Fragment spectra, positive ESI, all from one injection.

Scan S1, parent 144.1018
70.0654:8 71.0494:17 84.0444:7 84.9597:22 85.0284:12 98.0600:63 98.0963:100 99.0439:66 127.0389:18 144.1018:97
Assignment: Ion formula C7H14NO2+; adduct and structure open. May be an in-source fragment. RT = 2.7 min.
Fragment ions: 70.0654 = C4H8N+ (C3H6O2 lost); 71.0494 = C4H7O+ (C3H7NO lost); 84.0444 = C4H6NO+ (C3H8O lost); 85.0284 = C4H5O2+ (C3H9N lost); 98.0600 = C5H8NO+ (C2H6O lost); 98.0963 = C6H12N+ (CH2O2 lost); 99.0439 = C5H7O2+ (C2H7N lost); 144.1018 = C7H14NO2+ precursor

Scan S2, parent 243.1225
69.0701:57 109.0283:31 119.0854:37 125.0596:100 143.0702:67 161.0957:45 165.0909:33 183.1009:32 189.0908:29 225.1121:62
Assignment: Ion formula C12H19O5+; adduct and structure open. RT = 2.6 min.
Fragment ions: 69.0701 = C5H9+; 109.0283 = C6H5O2+; 119.0854 = C9H11+; 125.0596 = C7H9O2+; 143.0702 = C7H11O3+; 161.0957 = C11H13O+ (CH6O4 lost); 165.0909 = C10H13O2+ (C2H6O3 lost); 183.1009 = C10H15O3+ (C2H4O2 lost); 189.0908 = C12H13O2+ (3 H2O lost); 225.1121 = C12H17O4+ (H2O lost)

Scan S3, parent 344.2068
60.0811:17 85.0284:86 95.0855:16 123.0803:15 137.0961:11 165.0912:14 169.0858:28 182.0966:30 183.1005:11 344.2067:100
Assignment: Level 3: CAR 10:2;O2 | C17H29NO6 | [M+H]+. Only the carbons, unsaturation and extra oxygens of the chain are known. RT = 2.6 min.
Fragment ions: 60.0811 = C3H10N+; 85.0284 = C4H5O2+; 95.0855 = C7H11+; 123.0803 = C8H11O+; 137.0961 = C9H13O+; 165.0912 = C10H13O2+; 169.0858 = C9H13O3+; 182.0966 = C13H12N+; 344.2067 = C17H30NO6+ precursor

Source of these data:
Sample origin: Homo sapiens
Instrument: Q Exactive
Sample metadata: material: urine; method: C18 RP-UHPLC, positive mode, Q Exactive; clinical group: type 1 diabetes, overweight
Study: IIN - Seed Urine Data
MassIVE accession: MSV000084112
